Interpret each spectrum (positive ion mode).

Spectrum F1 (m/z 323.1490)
161.0965 30 C11H13O+
171.1166 28 C13H15+
175.0756 34 C11H11O2+
175.1121 30 C12H15O+
185.0961 30 C13H13O+
189.0910 33 C12H13O2+
199.1123 33 C14H15O+
203.0706 29 C12H11O3+
203.1068 47 C13H15O2+
217.0865 37 C13H13O3+
217.1223 48 C14H17O2+
231.1018 52 C14H15O3+ (C3H8O3 lost)
231.1373 28
245.0812 32 C14H13O4+ (C3H10O2 lost)
245.1175 66 C15H17O3+ (C2H6O3 lost)
259.1332 34 C16H19O3+ (CH2O2 + H2O lost)
263.1273 45
273.1133 32 C16H17O4+ (CH6O2 lost)
277.1441 38 C16H21O4+ (CH2O2 lost)
291.1231 30 C16H19O5+ (CH4O lost)
305.1391 62 C17H21O5+ (H2O lost)
323.1491 100 C17H23O6+ (precursor)
ID: The ion is C17H23O6+. Estimated probability 1.00. Eluted at 233 s.

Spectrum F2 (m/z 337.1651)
171.1170 35 C13H15+
175.0755 36 C11H11O2+
189.0911 38 C12H13O2+
199.1119 41 C14H15O+
203.1066 41 C13H15O2+
213.1274 36 C15H17O+
217.0857 48 C13H13O3+
217.1219 41
231.1016 54 C14H15O3+
231.1376 37
241.1225 36 C16H17O2+ (C2H8O4 lost)
245.1171 46 C15H17O3+ (C3H8O3 lost)
259.0966 38 C15H15O4+ (C3H10O2 lost)
259.1332 58 C16H19O3+ (C2H6O3 lost)
277.1082 46 C15H17O5+ (C3H8O lost)
277.1446 45 C16H21O4+ (C2H4O2 lost)
291.1598 45 C17H23O4+ (CH2O2 lost)
301.1436 37 C18H21O4+ (2 H2O lost)
305.1035 36
319.1177 47
319.1547 79 C18H23O5+ (H2O lost)
337.1644 100 C18H25O6+ (precursor)
ID: The ion is C18H25O6+. Estimated probability 1.00. Eluted at 233 s.

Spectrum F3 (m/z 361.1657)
91.0550 16 C7H7+
135.0806 17 C9H11O+
137.0599 85 C8H9O2+
149.0600 19 C9H9O2+
151.0755 100 C9H11O2+
157.0652 17 C11H9O+
161.0599 87 C10H9O2+
161.0961 28 C11H13O+
163.0755 43 C10H11O2+
175.0756 21 C11H11O2+
186.1129 20
189.0912 99 C12H13O2+
195.0812 16 C14H11O+
207.1015 51 C12H15O3+
227.1069 37 C15H15O2+
253.1222 19 C17H17O2+
255.1025 46 C16H15O3+
285.1124 19 C17H17O4+ (C3H8O2 lost)
287.1280 52 C17H19O4+ (C3H6O2 lost)
313.1435 19 C19H21O4+ (CH4O2 lost)
343.1553 27 C20H23O5+ (H2O lost)
361.1657 61 C20H25O6+ (precursor)
ID: The ion is C20H25O6+. Estimated probability 1.00. Eluted at 233 s.

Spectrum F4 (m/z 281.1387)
119.0860 41 C9H11+
133.1014 50 C10H13+
147.0808 38 C10H11O+
157.1013 33 C12H13+
161.0598 36 C10H9O2+
161.0963 59 C11H13O+
175.0758 46 C11H11O2+
175.1120 72 C12H15O+
189.0911 55 C12H13O2+ (C3H8O3 lost)
189.1275 41 C13H17O+ (C2H4O4 lost)
203.0704 37 C12H11O3+ (C3H10O2 lost)
203.1069 94 C13H15O2+ (C2H6O3 lost)
207.1015 43 C12H15O3+ (C3H6O2 lost)
217.1225 59 C14H17O2+ (CH2O2 + H2O lost)
221.0817 54 C12H13O4+ (C3H8O lost)
221.1170 86 C13H17O3+ (C2H4O2 lost)
235.1329 59 C14H19O3+ (CH2O2 lost)
245.1181 34 C15H17O3+ (2 H2O lost)
249.0753 31
249.1124 48 C14H17O4+ (CH4O lost)
263.1285 81 C15H19O4+ (H2O lost)
281.1391 100 C15H21O5+ (precursor)
ID: The ion is C15H21O5+. Estimated probability 1.00. Eluted at 234 s.

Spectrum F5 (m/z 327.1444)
107.0860 45 C8H11+
119.0858 51 C9H11+
123.0808 62 C8H11O+
133.1012 48 C10H13+
137.0600 47 C8H9O2+
161.0963 52 C11H13O+
175.0755 46 C11H11O2+
175.1123 51 C12H15O+
189.0911 77 C12H13O2+
203.1067 57 C13H15O2+
205.1226 44 C13H17O2+
207.1013 52 C12H15O3+
217.0865 51 C13H13O3+
217.1223 56 C14H17O2+
221.1174 57 C13H17O3+
231.1017 63 C14H15O3+ (C2H8O4 lost)
231.1378 55 C15H19O2+ (CH4O5 lost)
235.0964 66 C13H15O4+ (C3H8O3 lost)
249.1118 95 C14H17O4+ (C2H6O3 lost)
249.1488 100 C15H21O3+ (CH2O4 lost)
277.1077 59 C15H17O5+ (CH6O2 lost)
295.1181 52 C15H19O6+ (CH4O lost)
ID: Likely formula C16H22O7 ([M+H]+, ion C16H23O7+). Estimated probability 0.92. Eluted at 235 s.

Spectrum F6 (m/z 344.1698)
133.1014 30 C10H13+
161.0965 27 C11H13O+
175.0762 25 C11H11O2+
175.1124 26 C12H15O+
189.0911 38 C12H13O2+
203.1072 42 C13H15O2+
207.1019 34 C12H15O3+
217.0862 30 C13H13O3+
221.1175 46 C13H17O3+
231.1019 43 C14H15O3+
235.0962 28 C13H15O4+
249.1122 72 C14H17O4+ (C2H9NO3 lost)
263.1285 40 C15H19O4+ (CH7NO3 lost)
267.1231 45 C14H19O5+ (C2H7NO2 lost)
277.1076 58 C15H17O5+ (CH9NO2 lost)
281.1387 53 C15H21O5+ (CH5NO2 lost)
291.1230 36 C16H19O5+ (2 H2O + NH3 lost)
291.1598 34
295.1182 69 C15H19O6+ (CH7NO lost)
309.1338 100 C16H21O6+ (H2O + NH3 lost)
309.1702 55
327.1441 53 C16H23O7+ (NH3 lost)
ID: Likely formula C16H22O7 ([M+NH4]+, ion C16H26NO7+). Estimated probability 0.95. Eluted at 235 s.

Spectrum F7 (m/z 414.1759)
227.1073 50 C15H15O2+
245.1168 48
259.0966 50
259.1336 53 C16H19O3+
273.1127 51 C16H17O4+
291.1235 53 C16H19O5+
301.1074 51 C17H17O5+
301.1443 55 C18H21O4+
305.1385 48 C17H21O5+
319.1184 91 C17H19O6+ (C2H9NO3 lost)
319.1550 53 C18H23O5+ (CH5NO4 lost)
333.1334 53 C18H21O6+ (CH7NO3 lost)
333.1700 64
337.1283 49 C17H21O7+ (C2H7NO2 lost)
347.1129 80 C18H19O7+ (CH9NO2 lost)
347.1498 59
351.1441 64 C18H23O7+ (CH5NO2 lost)
361.1653 56
365.1236 68 C18H21O8+ (CH7NO lost)
379.1385 100 C19H23O8+ (H2O + NH3 lost)
379.1765 89
397.1461 57
ID: Likely formula C19H24O9 ([M+NH4]+, ion C19H28NO9+). Estimated probability 0.98. Eluted at 236 s.

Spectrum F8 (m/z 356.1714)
139.0757 40 C8H11O2+
173.0963 28 C12H13O+
201.0911 33
215.1068 27 C14H15O2+
219.1016 30 C13H15O3+
233.1173 35 C14H17O3+
243.1020 26 C15H15O3+
247.0965 30 C14H15O4+
247.1331 25 C15H19O3+
261.1125 50 C15H17O4+ (C2H9NO3 lost)
275.1286 46 C16H19O4+ (CH7NO3 lost)
275.1641 26
279.1231 39 C15H19O5+ (C2H7NO2 lost)
289.1075 46 C16H17O5+ (CH9NO2 lost)
293.1387 45 C16H21O5+ (CH5NO2 lost)
303.1231 33 C17H19O5+ (2 H2O + NH3 lost)
303.1598 39
307.1185 54 C16H19O6+ (CH7NO lost)
321.1339 100 C17H21O6+ (H2O + NH3 lost)
321.1703 64
339.1443 74 C17H23O7+ (NH3 lost)
339.1810 23
ID: Likely formula C17H22O7 ([M+NH4]+, ion C17H26NO7+). Estimated probability 0.97. Eluted at 238 s.

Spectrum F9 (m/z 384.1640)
117.0915 100 C6H13O2+
175.1333 33 C9H19O3+
229.1227 24 C15H17O2+
261.1137 25 C15H17O4+
275.1295 26 C16H19O4+
289.1088 36 C16H17O5+ (C2H9NO3 lost)
289.1449 32 C17H21O4+ (CH5NO4 lost)
303.1241 26 C17H19O5+ (CH7NO3 lost)
303.1607 39
307.1195 28 C16H19O6+ (C2H7NO2 lost)
317.1034 25 C17H17O6+ (CH9NO2 lost)
317.1400 26
321.1351 35 C17H21O6+ (CH5NO2 lost)
321.1711 25
331.1556 39
335.1137 33 C17H19O7+ (CH7NO lost)
335.1508 35
349.1291 49 C18H21O7+ (H2O + NH3 lost)
349.1664 65
367.1398 34 C18H23O8+ (NH3 lost)
367.1773 38
367.2677 24
ID: Likely formula C18H22O8 ([M+NH4]+, ion C18H26NO8+). Estimated probability 0.96. Eluted at 239 s.

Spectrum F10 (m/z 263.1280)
105.0705 11 C8H9+
119.0861 17 C9H11+
147.0809 19 C10H11O+
148.0395 12
157.1019 16 C12H13+
161.0964 20 C11H13O+
171.1171 13 C13H15+ (C2H4O4 lost)
175.0757 100 C11H11O2+ (C4H8O2 lost)
175.1118 27 C12H15O+ (C3H4O3 lost)
189.0913 22 C12H13O2+ (C3H6O2 lost)
189.1276 17 C13H17O+ (C2H2O3 lost)
199.1122 13 C14H15O+ (CH2O2 + H2O lost)
203.0709 25 C12H11O3+ (C3H8O lost)
203.1063 37
217.0870 17 C13H13O3+ (C2H6O lost)
217.1224 35 C14H17O2+ (CH2O2 lost)
221.0814 30 C12H13O4+ (C3H6 lost)
231.0645 12
231.1013 17 C14H15O3+ (CH4O lost)
245.0812 13
245.1172 35 C15H17O3+ (H2O lost)
263.1286 80 C15H19O4+ (precursor)
ID: The ion is C15H19O4+. Estimated probability 1.00. Eluted at 240 s.

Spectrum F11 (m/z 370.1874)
145.1015 23 C11H13+
187.1119 32 C13H15O+
215.1069 36
229.1221 43 C15H17O2+
233.0814 26
233.1172 24 C14H17O3+
247.1331 36 C15H19O3+
257.1174 41 C16H17O3+
261.1124 27 C15H17O4+
275.1284 58 C16H19O4+ (C2H9NO3 lost)
289.1438 42 C17H21O4+ (CH7NO3 lost)
293.1387 30 C16H21O5+ (C2H7NO2 lost)
303.1234 48 C17H19O5+ (CH9NO2 lost)
307.1181 24 C16H19O6+ (C2H9NO lost)
307.1547 56 C17H23O5+ (CH5NO2 lost)
317.1387 36 C18H21O5+ (2 H2O + NH3 lost)
321.1343 53 C17H21O6+ (CH7NO lost)
335.1125 27
335.1495 100 C18H23O6+ (H2O + NH3 lost)
335.1859 27
353.1228 25
353.1606 56 C18H25O7+ (NH3 lost)
ID: Likely formula C18H24O7 ([M+NH4]+, ion C18H28NO7+). Estimated probability 0.99. Eluted at 240 s.

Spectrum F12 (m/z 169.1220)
81.0706 13 C6H9+ (C4H8O2 lost)
91.0549 15 C7H7+ (C3H10O2 lost)
93.0705 100 C7H9+ (C3H8O2 lost)
95.0498 6 C6H7O+ (C4H10O lost)
105.0704 16 C8H9+ (C2H8O2 lost)
107.0860 13 C8H11+ (C2H6O2 lost)
109.0653 12 C7H9O+ (C3H8O lost)
109.1017 9 C8H13+ (C2H4O2 lost)
111.0809 20 C7H11O+ (C3H6O lost)
123.0807 5 C8H11O+ (C2H6O lost)
123.1172 9 C9H15+ (CH2O2 lost)
133.1014 44 C10H13+ (2 H2O lost)
151.1119 12 C10H15O+ (H2O lost)
ID: Likely formula C10H16O2 ([M+H]+, ion C10H17O2+). Estimated probability 0.85. Eluted at 242 s.

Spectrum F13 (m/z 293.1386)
145.1014 34 C11H13+
159.0805 34 C11H11O+
159.1170 36 C12H15+
173.0964 58 C12H13O+
177.0911 27 C11H13O2+
187.0754 29 C12H11O2+
187.1122 69 C13H15O+
191.1067 32 C12H15O2+
201.0915 37 C13H13O2+ (C3H8O3 lost)
205.0863 27 C12H13O3+ (C4H8O2 lost)
205.1221 30 C13H17O2+ (C3H4O3 lost)
215.1069 66 C14H15O2+ (C2H6O3 lost)
219.1017 38 C13H15O3+ (C3H6O2 lost)
229.1229 27 C15H17O2+ (CH2O2 + H2O lost)
233.0452 40
233.0808 50 C13H13O4+ (C3H8O lost)
233.1173 78 C14H17O3+ (C2H4O2 lost)
247.1330 51 C15H19O3+ (CH2O2 lost)
261.0399 43
261.1133 52 C15H17O4+ (CH4O lost)
275.1286 50 C16H19O4+ (H2O lost)
293.1391 100 C16H21O5+ (precursor)
ID: The ion is C16H21O5+. Estimated probability 1.00. Possibly an in-source product of F11. Eluted at 243 s.

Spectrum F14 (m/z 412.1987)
229.1223 36 C15H17O2+
243.1019 30
257.1184 44
271.1333 43 C17H19O3+
285.1123 31 C17H17O4+
289.1438 37 C17H21O4+
299.1283 45 C18H19O4+
303.1233 69 C17H19O5+
313.1437 28 C19H21O4+ (CH9NO4 lost)
317.1024 30 C17H17O6+ (C3H13NO2 lost)
317.1389 58 C18H21O5+ (C2H9NO3 lost)
331.1544 43 C19H23O5+ (CH7NO3 lost)
335.1498 34 C18H23O6+ (C2H7NO2 lost)
345.1339 48 C19H21O6+ (CH9NO2 lost)
349.1658 47 C19H25O6+ (CH5NO2 lost)
359.1485 45 C20H23O6+ (2 H2O + NH3 lost)
359.1843 33
363.1069 29
363.1448 42 C19H23O7+ (CH7NO lost)
377.1599 100 C20H25O7+ (H2O + NH3 lost)
377.1984 29
395.1720 55 C20H27O8+ (NH3 lost)
ID: Likely formula C20H26O8 ([M+NH4]+, ion C20H30NO8+). Estimated probability 0.97. Eluted at 244 s.

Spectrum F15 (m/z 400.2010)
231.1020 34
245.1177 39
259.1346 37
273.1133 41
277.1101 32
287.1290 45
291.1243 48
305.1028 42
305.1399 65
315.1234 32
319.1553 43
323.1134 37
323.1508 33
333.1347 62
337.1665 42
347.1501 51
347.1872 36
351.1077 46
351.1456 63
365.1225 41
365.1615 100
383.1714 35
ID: No annotation. Eluted at 244 s.

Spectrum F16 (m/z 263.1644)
107.0860 3
119.0859 5 C9H11+
133.1014 4
147.0806 4 C10H11O+
161.0961 3
161.1326 4 C12H17+
171.1170 6 C13H15+ (C3H8O3 lost)
175.0756 9 C11H11O2+ (C5H12O lost)
175.1482 9 C13H19+ (C3H4O3 lost)
185.1327 9 C14H17+ (C2H6O3 lost)
189.1275 11 C13H17O+ (C3H6O2 lost)
203.1432 24 C14H19O+ (C2H4O2 lost)
231.1381 100 C15H19O2+ (CH4O lost)
263.1643 7 C16H23O3+ (precursor)
ID: The ion is C16H23O3+. Estimated probability 1.00. Eluted at 245 s.

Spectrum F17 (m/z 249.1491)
105.0705 14 C8H9+
119.0860 25 C9H11+
133.1015 18 C10H13+
145.1014 11 C11H13+
147.0807 25 C10H11O+
161.0598 18 C10H9O2+ (C5H12O lost)
161.0963 32 C11H13O+ (C4H8O2 lost)
161.1325 13 C12H17+ (C3H4O3 lost)
171.1171 14 C13H15+ (C2H6O3 lost)
175.0757 68 C11H11O2+ (C4H10O lost)
175.1117 22 C12H15O+ (C3H6O2 lost)
177.0913 31 C11H13O2+ (C4H8O lost)
185.1330 14 C14H17+ (CH2O2 + H2O lost)
189.0556 13
189.0909 39 C12H13O2+ (C3H8O lost)
189.1276 36 C13H17O+ (C2H4O2 lost)
203.1073 18 C13H15O2+ (C2H6O lost)
203.1435 37 C14H19O+ (CH2O2 lost)
213.1275 14 C15H17O+ (2 H2O lost)
231.1026 17
231.1380 49 C15H19O2+ (H2O lost)
249.1492 100 C15H21O3+ (precursor)
ID: The ion is C15H21O3+. Estimated probability 1.00. Eluted at 245 s.

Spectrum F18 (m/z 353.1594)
107.0859 50 C8H11+
119.0859 45 C9H11+
145.1016 51 C11H13+
173.0963 69 C12H13O+
187.0759 58 C12H11O2+
187.1119 63 C13H15O+
201.0912 64 C13H13O2+
215.1070 86 C14H15O2+
229.1224 68 C15H17O2+
233.1171 63 C14H17O3+
243.1020 57 C15H15O3+
247.0962 44 C14H15O4+
247.1337 52 C15H19O3+
257.1172 51 C16H17O3+ (C2H8O4 lost)
261.1117 64
275.1285 100 C16H19O4+ (C2H6O3 lost)
289.1444 45 C17H21O4+ (CH2O2 + H2O lost)
293.1395 48 C16H21O5+ (C2H4O2 lost)
303.1236 64 C17H19O5+ (CH6O2 lost)
321.1348 57 C17H21O6+ (CH4O lost)
335.1499 63 C18H23O6+ (H2O lost)
353.1600 78 C18H25O7+ (precursor)
ID: Likely formula C18H24O7 ([M+H]+, ion C18H25O7+). Estimated probability 0.88. Eluted at 246 s.

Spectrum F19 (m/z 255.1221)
97.0290 100 C5H5O2+
153.0548 7 C8H9O3+
177.0913 3
195.1019 24 C11H15O3+ (C2H4O2 lost)
223.0967 37 C12H15O4+ (CH4O lost)
255.1228 14 C13H19O5+ (precursor)
ID: The ion is C13H19O5+. Estimated probability 0.99. Eluted at 247 s.

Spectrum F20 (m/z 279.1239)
133.1016 37 C10H13+
145.1015 46 C11H13+
159.0808 45 C11H11O+
159.1171 45 C12H15+
173.0965 65 C12H13O+
173.1330 37 C13H17+
177.0912 55 C11H13O2+
187.1124 42 C13H15O+ (C2H4O4 lost)
191.1070 44 C12H15O2+ (C3H4O3 lost)
201.0914 60 C13H13O2+ (C2H6O3 lost)
201.1278 50 C14H17O+ (CH2O4 lost)
205.0856 39
205.1221 36 C13H17O2+ (C2H2O3 lost)
219.0668 54 C12H11O4+ (C3H8O lost)
219.1018 97 C13H15O3+ (C2H4O2 lost)
219.1371 50
233.1175 50 C14H17O3+ (CH2O2 lost)
247.0970 84 C14H15O4+ (CH4O lost)
247.1332 45
261.1131 50 C15H17O4+ (H2O lost)
261.1491 58
279.1231 100 C15H19O5+ (precursor)
ID: The ion is C15H19O5+. Estimated probability 1.00. Eluted at 247 s.

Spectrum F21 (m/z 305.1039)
157.1016 11 C12H13+
171.1172 10 C13H15+
177.0549 48 C10H9O3+
185.0600 21 C12H9O2+
185.0962 13 C13H13O+
199.1120 15 C14H15O+
213.0549 26 C13H9O3+ (C3H8O3 lost)
217.0858 12 C13H13O3+ (C3H4O3 lost)
217.1221 12 C14H17O2+ (C2O4 lost)
227.0707 11 C14H11O3+ (C2H6O3 lost)
227.1055 11
230.0578 24 C13H10O4+•
231.0655 33 C13H11O4+ (C3H6O2 lost)
231.1007 11
245.0816 89 C14H13O4+ (C2H4O2 lost)
245.1180 18
259.1333 14
273.0760 100 C15H13O5+ (CH4O lost)
287.0919 12 C16H15O5+ (H2O lost)
287.1296 17
287.1650 16
305.1032 20 C16H17O6+ (precursor)
ID: The ion is C16H17O6+. Estimated probability 0.93. Eluted at 248 s.

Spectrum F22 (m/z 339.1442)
119.0859 56 C9H11+
145.1012 50 C11H13+
159.0808 54 C11H11O+
173.0963 81 C12H13O+
187.1122 57 C13H15O+
191.1065 53 C12H15O2+
201.0910 87 C13H13O2+
201.1279 50 C14H17O+
215.1072 69 C14H15O2+
219.1014 90 C13H15O3+
229.0864 56 C14H13O3+
229.1220 60
233.1169 72 C14H17O3+
247.0963 88 C14H15O4+ (C3H8O3 lost)
261.1128 100 C15H17O4+ (C2H6O3 lost)
261.1489 62 C16H21O3+ (CH2O4 lost)
279.1236 74 C15H19O5+ (C2H4O2 lost)
289.1078 76 C16H17O5+ (CH6O2 lost)
289.1437 51
307.1185 73 C16H19O6+ (CH4O lost)
321.1700 49
339.1450 74 C17H23O7+ (precursor)
ID: The ion is C17H23O7+. Estimated probability 1.00. Eluted at 249 s.

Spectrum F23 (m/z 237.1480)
93.0706 4 C7H9+
99.0447 4 C5H7O2+
107.0860 5 C8H11+
109.0653 5 C7H9O+
121.0651 6 C8H9O+
131.0859 6 C10H11+
133.1013 5 C10H13+
135.0807 8 C9H11O+
137.0599 5 C8H9O2+
149.0963 5 C10H13O+ (C4H8O2 lost)
159.1171 26 C12H15+ (C2H6O3 lost)
163.0756 11 C10H11O2+ (C4H10O lost)
173.1330 4 C13H17+ (CH2O2 + H2O lost)
177.0547 5
177.0912 8 C11H13O2+ (C3H8O lost)
177.1276 10 C12H17O+ (C2H4O2 lost)
181.0862 14 C10H13O3+ (C4H8 lost)
191.1071 4 C12H15O2+ (C2H6O lost)
191.1437 4 C13H19O+ (CH2O2 lost)
205.0863 6
219.1380 12 C14H19O2+ (H2O lost)
237.1487 100 C14H21O3+ (precursor)
ID: Likely formula C14H20O3 ([M+H]+, ion C14H21O3+). Estimated probability 0.90. Eluted at 251 s.

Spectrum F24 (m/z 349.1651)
107.0860 22 C8H11+
173.0960 25 C12H13O+
187.1122 26 C13H15O+
201.0919 29 C13H13O2+
211.1123 25 C15H15O+
215.1072 36 C14H15O2+
229.0860 24 C14H13O3+
229.1224 36 C15H17O2+
243.1022 25 C15H15O3+
243.1389 28 C16H19O2+
257.1178 44 C16H17O3+ (C3H8O3 lost)
271.0977 22 C16H15O4+ (C3H10O2 lost)
271.1336 48 C17H19O3+ (C2H6O3 lost)
285.1493 29 C18H21O3+ (CH2O2 + H2O lost)
289.1082 22 C16H17O5+ (C3H8O lost)
289.1442 34 C17H21O4+ (C2H4O2 lost)
299.1288 30 C18H19O4+ (CH6O2 lost)
303.1598 36 C18H23O4+ (CH2O2 lost)
317.1395 33 C18H21O5+ (CH4O lost)
331.1548 54 C19H23O5+ (H2O lost)
331.1917 31
349.1651 100 C19H25O6+ (precursor)
ID: The ion is C19H25O6+. Estimated probability 1.00. Eluted at 251 s.

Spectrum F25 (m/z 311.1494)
119.0861 36 C9H11+
135.0808 37 C9H11O+
145.1014 49 C11H13+
147.0807 37 C10H11O+
149.0965 38 C10H13O+
159.1173 37 C12H15+
173.0965 62 C12H13O+
177.0913 54 C11H13O2+
187.1122 67 C13H15O+
191.0706 39 C11H11O3+
191.1067 55 C12H15O2+
201.0917 44 C13H13O2+
205.0864 38 C12H13O3+
205.1224 49 C13H17O2+
215.1072 55 C14H15O2+ (C2H8O4 lost)
219.1015 78 C13H15O3+ (C3H8O3 lost)
233.1175 100 C14H17O3+ (C2H6O3 lost)
251.1276 58 C14H19O4+ (C2H4O2 lost)
261.1129 61 C15H17O4+ (CH6O2 lost)
279.1240 64 C15H19O5+ (CH4O lost)
293.1400 45 C16H21O5+ (H2O lost)
311.1524 38 C16H23O6+ (precursor)
ID: Likely formula C16H22O6 ([M+H]+, ion C16H23O6+). Estimated probability 0.93. Eluted at 251 s.

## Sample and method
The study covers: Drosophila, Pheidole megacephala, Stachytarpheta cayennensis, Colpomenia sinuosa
Instrument: Q Exactive
Latitude and longitude as deposited: 21.63 N, 158.05 W
Extract: methanol (100%)
Method: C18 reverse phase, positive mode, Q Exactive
Material: seawater dissolved organic matter
Dataset: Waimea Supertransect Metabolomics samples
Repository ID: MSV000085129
